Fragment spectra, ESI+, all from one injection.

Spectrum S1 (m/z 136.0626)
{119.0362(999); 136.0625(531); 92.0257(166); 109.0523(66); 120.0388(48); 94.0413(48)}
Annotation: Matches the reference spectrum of Adenine. Formula C5H5N5, ion [M+H]+, structure Nc1ncnc2[nH]cnc12. Compound class: Organoheterocyclic compounds / Imidazopyrimidines. RT = 0.3 min.
Fragment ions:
136.0625: C5H6N5+ (precursor)
119.0362: C5H3N4+ (loss of NH3)
109.0523: C4H5N4+ (loss of HCN)
94.0413: C4H4N3+ (loss of CH2N2)
92.0257: C4H2N3+ (loss of CH4N2)

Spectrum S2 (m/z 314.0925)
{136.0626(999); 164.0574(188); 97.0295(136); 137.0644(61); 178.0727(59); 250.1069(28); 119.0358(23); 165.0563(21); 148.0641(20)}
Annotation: 5'-Deoxy-5'-(methylsulfinyl)adenosine, C11H15N5O4S, [M+H]+, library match (level 2). SMILES CS(=O)CC1OC(n2cnc3c(N)ncnc32)C(O)C1O. (Nucleosides, nucleotides, and analogues / 5'-deoxyribonucleosides). RT = 0.4 min.
Fragment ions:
178.0727: C7H8N5O+
164.0574: C6H6N5O+
136.0626: C5H6N5+ protonated adenine
119.0358: C5H3N4+
97.0295: C5H5O2+

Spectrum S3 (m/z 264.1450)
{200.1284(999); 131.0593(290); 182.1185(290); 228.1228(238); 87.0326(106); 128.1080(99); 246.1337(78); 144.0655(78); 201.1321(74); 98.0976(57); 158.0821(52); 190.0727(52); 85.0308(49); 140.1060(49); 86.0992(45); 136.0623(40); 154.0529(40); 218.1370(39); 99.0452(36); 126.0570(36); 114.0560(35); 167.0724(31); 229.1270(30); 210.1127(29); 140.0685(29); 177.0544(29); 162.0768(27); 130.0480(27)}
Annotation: Ion C11H22NO6+, likely [M+H]+ of C11H21NO6; structure open. Class: Carboxylic acids and derivatives. RT = 0.4 min.
Chance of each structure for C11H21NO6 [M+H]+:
CC(C)CC(NCC(=O)C(O)C(O)CO)C(=O)O (19%)
CC(C)CC(NCC1(O)OCC(O)C1O)C(=O)O (in silico) (16%)
other (65%)
Fragment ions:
246.1337: C11H20NO5+ (loss of H2O)
200.1284: C10H18NO3+ (loss of CH2O2 + H2O)
190.0727: C7H12NO5+ (loss of C4H10O)
182.1185: C10H16NO2+ (loss of CH6O4)
158.0821: C7H12NO3+
144.0655: C6H10NO3+
128.1080: C7H14NO+
98.0976: C6H12N+

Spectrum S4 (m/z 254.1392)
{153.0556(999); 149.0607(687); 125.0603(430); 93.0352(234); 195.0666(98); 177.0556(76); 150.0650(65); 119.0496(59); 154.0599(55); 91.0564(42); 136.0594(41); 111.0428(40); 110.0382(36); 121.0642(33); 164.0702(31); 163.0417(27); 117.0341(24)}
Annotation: Composition C13H20NO4+; not identified further. RT = 0.5 min.
Fragment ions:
195.0666: C10H11O4+ (loss of C3H9N)
177.0556: C10H9O3+ (loss of C3H11NO)
153.0556: C8H9O3+
149.0607: C9H9O2+
125.0603: C7H9O2+
119.0496: C8H7O+

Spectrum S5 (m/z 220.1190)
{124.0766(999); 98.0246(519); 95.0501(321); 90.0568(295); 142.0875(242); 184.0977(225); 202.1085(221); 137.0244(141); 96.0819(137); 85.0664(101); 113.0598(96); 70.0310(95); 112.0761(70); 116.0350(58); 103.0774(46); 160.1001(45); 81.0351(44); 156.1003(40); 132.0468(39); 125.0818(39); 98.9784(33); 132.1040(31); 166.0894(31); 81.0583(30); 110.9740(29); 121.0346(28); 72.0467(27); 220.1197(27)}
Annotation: Formula C9H17NO5, ion [M+H]+. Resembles pantothenic acid (CC(C)(CO)C(O)C(=O)NCCC(=O)O) but not peak for peak; possibly an isomer. Class: Organic oxygen compounds > Organooxygen compounds. RT = 0.6 min.
Fragment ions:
220.1197: C9H18NO5+ (precursor)
202.1085: C9H16NO4+ (loss of H2O)
184.0977: C9H14NO3+ (loss of 2 H2O)
142.0875: C7H12NO2+ (loss of C2H6O3)
124.0766: C7H10NO+ (loss of C2H8O4)
116.0350: C4H6NO3+
113.0598: C6H9O2+
98.0246: C4H4NO2+
96.0819: C6H10N+
95.0501: C6H7O+

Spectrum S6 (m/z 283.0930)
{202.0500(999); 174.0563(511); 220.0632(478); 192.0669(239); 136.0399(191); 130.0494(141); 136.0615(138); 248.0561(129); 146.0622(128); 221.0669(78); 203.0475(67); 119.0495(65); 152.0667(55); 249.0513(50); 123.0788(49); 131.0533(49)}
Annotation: Ion C12H15N2O6+, likely [M+H]+ of C12H14N2O6; structure open. Class: Carboxylic acids and derivatives. RT = 0.7 min.
Chance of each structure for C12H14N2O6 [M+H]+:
NC(=O)CCC(Nc1c(O)cccc1C(=O)O)C(=O)O (in silico) (20%)
Nc1ccc(O)c(C(=O)O)c1C(=O)CCC(N)C(=O)O (3%)
other (77%)
Fragment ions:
249.0513: C11H9N2O5+ (loss of CH6O)
248.0561: C12H10NO5+ (loss of H2O + NH3)
202.0500: C11H8NO3+ (loss of CH7NO3)
192.0669: C10H10NO3+ (loss of C2H5NO3)
174.0563: C10H8NO2+
136.0615: C4H10NO4+
136.0399: C7H6NO2+
119.0495: C8H7O+

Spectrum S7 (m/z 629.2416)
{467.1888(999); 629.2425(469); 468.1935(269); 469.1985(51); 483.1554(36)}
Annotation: Ion C27H42NaO15+, likely [M+Na]+ of C27H42O15; structure open. RT = 0.9 min.
Fragment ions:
629.2425: C27H42NaO15+ (precursor)
467.1888: C21H32NaO10+

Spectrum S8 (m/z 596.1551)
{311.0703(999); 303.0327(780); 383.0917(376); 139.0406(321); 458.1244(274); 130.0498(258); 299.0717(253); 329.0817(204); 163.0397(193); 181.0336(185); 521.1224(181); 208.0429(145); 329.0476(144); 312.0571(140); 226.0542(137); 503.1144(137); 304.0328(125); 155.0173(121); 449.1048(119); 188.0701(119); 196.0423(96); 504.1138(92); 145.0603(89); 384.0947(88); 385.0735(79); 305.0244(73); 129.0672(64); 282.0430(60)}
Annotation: Ion C25H30N3O12S+, likely [M+H]+ of C25H29N3O12S; structure open. Class: Carboxylic acids and derivatives. RT = 0.9 min.
Chance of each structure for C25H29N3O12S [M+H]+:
NC(CCC(=O)NC(CSc1c(C2Oc3cc(O)cc(O)c3CC2O)ccc(O)c1O)C(=O)NCC(=O)O)C(=O)O (in silico) (9%)
NC(CCC(=O)NC(CSc1cc(C2Oc3cc(O)cc(O)c3CC2O)cc(O)c1O)C(=O)NCC(=O)O)C(=O)O (in silico) (6%)
other (85%)
Fragment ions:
504.1138: C23H22NO12+ (loss of C2H8N2S)
503.1144: C23H23N2O9S+ (loss of C2H7NO3)
449.1048: C20H21N2O8S+
329.0817: C13H17N2O6S+
329.0476: C8H13N2O12+
311.0703: C13H15N2O5S+
304.0328: C10H10NO10+
282.0430: C3H12N3O12+
226.0542: C10H12NO3S+
208.0429: C10H10NO2S+
181.0336: C9H9O2S+
163.0397: C9H7O3+
155.0173: C7H7O2S+
139.0406: C7H7O3+
130.0498: C5H8NO3+
129.0672: C5H9N2O2+

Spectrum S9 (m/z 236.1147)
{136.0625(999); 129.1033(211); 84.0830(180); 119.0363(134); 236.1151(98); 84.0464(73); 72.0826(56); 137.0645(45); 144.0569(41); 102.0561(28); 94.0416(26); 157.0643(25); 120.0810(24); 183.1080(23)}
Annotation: Ion C10H14N5O2+, likely [M+H]+ of C10H13N5O2; structure open. Class: Imidazopyrimidines. RT = 1.0 min.
Chance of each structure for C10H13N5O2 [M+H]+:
2',3'-Dideoxyadenosine, Nc1ncnc2c1ncn2C1CCC(CO)O1 (29%)
2',5'-Dideoxyadenosine, CC1OC(n2cnc3c(N)ncnc32)CC1O (5%)
other (66%)
Fragment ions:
236.1151: C10H14N5O2+ (precursor)
144.0569: C8H6N3+ (loss of C2H8N2O2)
136.0625: C5H6N5+
119.0363: C5H3N4+

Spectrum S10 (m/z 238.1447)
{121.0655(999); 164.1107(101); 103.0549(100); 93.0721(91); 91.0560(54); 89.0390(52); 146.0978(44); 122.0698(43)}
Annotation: Composition C13H20NO3+; not identified further. RT = 1.2 min.
Fragment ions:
146.0978: C10H12N+ (loss of C3H8O3)
121.0655: C8H9O+
103.0549: C8H7+
89.0390: C7H5+

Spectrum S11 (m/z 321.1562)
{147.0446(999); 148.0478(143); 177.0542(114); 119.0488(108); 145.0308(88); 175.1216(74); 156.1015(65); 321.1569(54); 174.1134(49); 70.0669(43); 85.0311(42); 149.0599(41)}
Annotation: Ion C15H21N4O4+, likely [M+H]+ of C15H20N4O4; structure open. RT = 1.5 min.
Chance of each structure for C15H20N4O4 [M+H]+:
N=C(N)NCCCC(NC(=O)C=Cc1ccc(O)cc1)C(=O)O (in silico) (11%)
NC(N)=NCCCC(N)C(=O)OC(=O)C=Cc1ccc(O)cc1 (4%)
N=C(NCCCC(N)C(=O)O)NC(=O)C=Cc1ccc(O)cc1 (in silico) (4%)
other (81%)
Fragment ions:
321.1569: C15H21N4O4+ (precursor)
177.0542: C8H7N3O2+•
174.1134: C8H16NO3+
149.0599: C9H9O2+
147.0446: C9H7O2+

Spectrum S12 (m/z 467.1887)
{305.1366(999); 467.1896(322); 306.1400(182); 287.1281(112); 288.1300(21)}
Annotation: Ion C21H32NaO10+, likely [M+Na]+ of C21H32O10; structure open. RT = 1.6 min.
Fragment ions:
467.1896: C21H32NaO10+ (precursor)
305.1366: C15H22NaO5+
287.1281: C15H20NaO4+

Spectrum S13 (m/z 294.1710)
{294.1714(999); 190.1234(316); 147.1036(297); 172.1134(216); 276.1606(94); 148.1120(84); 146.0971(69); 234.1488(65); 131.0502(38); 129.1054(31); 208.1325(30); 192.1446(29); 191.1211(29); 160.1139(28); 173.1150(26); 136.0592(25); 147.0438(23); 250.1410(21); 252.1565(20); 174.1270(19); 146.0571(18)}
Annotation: Composition C16H24NO4+; not identified further. RT = 1.7 min.
Fragment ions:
294.1714: C16H24NO4+ (precursor)
276.1606: C16H22NO3+ (loss of H2O)
190.1234: C12H16NO+
172.1134: C12H14N+
160.1139: C11H14N+
148.1120: C10H14N+
146.0971: C10H12N+
131.0502: C9H7O+

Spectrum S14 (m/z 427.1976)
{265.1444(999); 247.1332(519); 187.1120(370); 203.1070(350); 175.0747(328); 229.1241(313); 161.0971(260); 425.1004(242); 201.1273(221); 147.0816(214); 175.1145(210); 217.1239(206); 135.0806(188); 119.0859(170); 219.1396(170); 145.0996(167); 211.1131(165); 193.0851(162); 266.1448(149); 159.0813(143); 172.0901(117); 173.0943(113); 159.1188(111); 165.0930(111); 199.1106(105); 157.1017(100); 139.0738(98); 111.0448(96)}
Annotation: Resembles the [M+H]+ spectrum of a known compound (CC(C=CC1(O)C2(C)COC1(C)CC(OC1OC(CO)C(O)C(O)C1O)C2)=CC(=O)O, m/z 445.2068); the precursor differs by -H2O. Ion formula C21H31O9+. The formula is firmer than the structure. RT = 1.7 min.
Fragment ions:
265.1444: C15H21O4+
247.1332: C15H19O3+
229.1241: C15H17O2+
217.1239: C14H17O2+
211.1131: C15H15O+
187.1120: C13H15O+
172.0901: C12H12O+•
161.0971: C11H13O+
159.0813: C11H11O+
157.1017: C12H13+
147.0816: C10H11O+
135.0806: C9H11O+
119.0859: C9H11+
111.0448: C6H7O2+

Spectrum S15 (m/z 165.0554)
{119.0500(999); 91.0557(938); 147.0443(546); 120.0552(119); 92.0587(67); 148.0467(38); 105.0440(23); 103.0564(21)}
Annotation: Composition C9H9O3+; not identified further. May be an in-source fragment. RT = 2.1 min.
Fragment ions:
147.0443: C9H7O2+ (loss of H2O)
119.0500: C8H7O+ (loss of CH2O2)
91.0557: C7H7+ (loss of C2H2O3)

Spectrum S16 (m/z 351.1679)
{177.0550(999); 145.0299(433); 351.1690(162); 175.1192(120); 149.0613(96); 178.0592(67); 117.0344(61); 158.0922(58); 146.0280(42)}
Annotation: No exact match. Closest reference: Feruloyl agmatine, COc1cc(C=CC(=O)NCCCCN=C(N)N)ccc1O ([M+H]+ 307.1765), shifted by +43.9898 (+CO2). Formula C16H22N4O5, [M+H]+. Reads as a carboxyl group added. The scaffold is a hypothesis. RT = 2.6 min.
Fragment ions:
351.1690: C16H23N4O5+ (precursor)
177.0550: C10H9O3+
175.1192: C6H15N4O2+
149.0613: C9H9O2+
145.0299: C9H5O2+
117.0344: C8H5O+

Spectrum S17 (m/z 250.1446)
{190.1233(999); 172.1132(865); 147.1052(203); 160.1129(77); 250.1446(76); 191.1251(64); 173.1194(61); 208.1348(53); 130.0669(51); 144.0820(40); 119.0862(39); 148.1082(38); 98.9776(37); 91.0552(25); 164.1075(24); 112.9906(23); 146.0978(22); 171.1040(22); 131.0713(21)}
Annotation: Composition C14H20NO3+; not identified further. RT = 2.7 min.
Fragment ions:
250.1446: C14H20NO3+ (precursor)
208.1348: C12H18NO2+ (loss of C2H2O)
190.1233: C12H16NO+ (loss of C2H4O2)
172.1132: C12H14N+ (loss of C2H6O3)
160.1129: C11H14N+ (loss of C3H6O3)
147.1052: C10H13N+•
144.0820: C10H10N+

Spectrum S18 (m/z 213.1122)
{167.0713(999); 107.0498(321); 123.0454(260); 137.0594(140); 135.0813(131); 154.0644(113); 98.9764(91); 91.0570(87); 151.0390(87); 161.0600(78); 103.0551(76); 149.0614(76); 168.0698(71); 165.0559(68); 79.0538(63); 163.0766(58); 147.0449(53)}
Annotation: Ion C11H17O4+, likely [M+H]+ of C11H16O4; structure open. Class: Phenols. RT = 2.9 min.
Fragment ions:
167.0713: C9H11O3+ (loss of C2H6O)
165.0559: C9H9O3+ (loss of C2H8O)
163.0766: C10H11O2+ (loss of CH6O2)
161.0600: C10H9O2+ (loss of CH8O2)
151.0390: C8H7O3+ (loss of C3H10O)
149.0614: C9H9O2+ (loss of C2H8O2)
147.0449: C9H7O2+ (loss of C2H10O2)
135.0813: C9H11O+ (loss of C2H6O3)
123.0454: C7H7O2+ (loss of C4H10O2)
107.0498: C7H7O+
103.0551: C8H7+
79.0538: C6H7+

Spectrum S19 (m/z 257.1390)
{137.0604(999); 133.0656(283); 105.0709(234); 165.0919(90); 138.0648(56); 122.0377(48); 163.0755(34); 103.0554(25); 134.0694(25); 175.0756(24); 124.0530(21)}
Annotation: Ion C13H21O5+, likely [M+H]+ of C13H20O5; structure open. RT = 3.1 min.
Chance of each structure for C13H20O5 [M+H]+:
2-[4-(3-Hydroxypropyl)-2-methoxyphenoxy]-1,3-propanediol, COc1cc(CCCO)ccc1OC(CO)CO (50%)
other (50%)
Fragment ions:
165.0919: C10H13O2+ (loss of C3H8O3)
137.0604: C8H9O2+
133.0656: C9H9O+
105.0709: C8H9+

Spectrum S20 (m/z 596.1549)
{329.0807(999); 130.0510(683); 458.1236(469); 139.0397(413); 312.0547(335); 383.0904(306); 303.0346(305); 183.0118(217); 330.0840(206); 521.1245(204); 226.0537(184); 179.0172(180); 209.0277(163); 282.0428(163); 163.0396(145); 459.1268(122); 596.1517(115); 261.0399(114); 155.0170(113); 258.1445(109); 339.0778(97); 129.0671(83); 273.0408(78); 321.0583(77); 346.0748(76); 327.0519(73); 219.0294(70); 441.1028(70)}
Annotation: Ion C25H30N3O12S+, likely [M+H]+ of C25H29N3O12S; structure open. Class: Carboxylic acids and derivatives. RT = 3.1 min.
Chance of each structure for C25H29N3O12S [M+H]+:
NC(CCC(=O)NC(CSc1cc(C2Oc3cc(O)cc(O)c3CC2O)cc(O)c1O)C(=O)NCC(=O)O)C(=O)O (in silico) (8%)
NC(CCC(=O)NC(CSc1c(C2Oc3cc(O)cc(O)c3CC2O)ccc(O)c1O)C(=O)NCC(=O)O)C(=O)O (in silico) (7%)
other (85%)
Fragment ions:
596.1517: C25H30N3O12S+ (precursor)
521.1245: C23H25N2O10S+ (loss of C2H5NO2)
383.0904: C19H15N2O7+
339.0778: C12H19O9S+
329.0807: C13H17N2O6S+
312.0547: C13H14NO6S+
303.0346: C15H11O5S+
258.1445: C17H22S+•
209.0277: C10H9O3S+
183.0118: C8H7O3S+
179.0172: C9H7O2S+
163.0396: C9H7O3+
155.0170: C7H7O2S+
139.0397: C7H7O3+
130.0510: C5H8NO3+
129.0671: C5H9N2O2+

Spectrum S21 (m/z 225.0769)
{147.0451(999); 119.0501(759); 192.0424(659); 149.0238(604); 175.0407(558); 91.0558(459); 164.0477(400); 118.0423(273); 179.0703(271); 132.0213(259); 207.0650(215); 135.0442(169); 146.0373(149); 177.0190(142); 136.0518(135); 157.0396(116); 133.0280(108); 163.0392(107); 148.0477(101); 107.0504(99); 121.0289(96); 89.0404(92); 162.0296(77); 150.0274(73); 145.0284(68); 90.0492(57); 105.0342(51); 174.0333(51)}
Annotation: Level 2: Sinapic acid | C11H12O5 | [M+H]+ | COc1cc(C=CC(=O)O)cc(OC)c1O. (Cinnamic acids and derivatives). RT = 3.2 min.
Fragment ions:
192.0424: C10H8O4+•
177.0190: C9H5O4+ (loss of C2H8O)
175.0407: C10H7O3+ (loss of CH6O2)
164.0477: C9H8O3+•
163.0392: C9H7O3+ caffeoyl acylium
149.0238: C8H5O3+ (loss of C3H8O2)
147.0451: C9H7O2+ coumaroyl acylium
146.0373: C9H6O2+•
145.0284: C9H5O2+ (loss of C2H8O3)
135.0442: C8H7O2+ (loss of C3H6O3)
121.0289: C7H5O2+
119.0501: C8H7O+
118.0423: C8H6O+•
107.0504: C7H7O+
105.0342: C7H5O+

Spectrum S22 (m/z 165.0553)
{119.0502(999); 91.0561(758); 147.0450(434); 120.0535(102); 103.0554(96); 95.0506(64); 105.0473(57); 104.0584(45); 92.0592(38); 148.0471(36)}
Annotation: Composition C9H9O3+; not identified further. Class: Cinnamic acids and derivatives. RT = 3.3 min.
Fragment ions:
147.0450: C9H7O2+ (loss of H2O)
119.0502: C8H7O+ (loss of CH2O2)
103.0554: C8H7+ (loss of CH2O3)
95.0506: C6H7O+ (loss of C3H2O2)

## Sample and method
Source given for the study: food metagenome
Instrument: maXis
Extract: ethanol
Method: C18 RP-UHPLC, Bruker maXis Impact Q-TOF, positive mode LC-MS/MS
Material: food and beverage
Study: Global Foodomics dataset 3500
Repository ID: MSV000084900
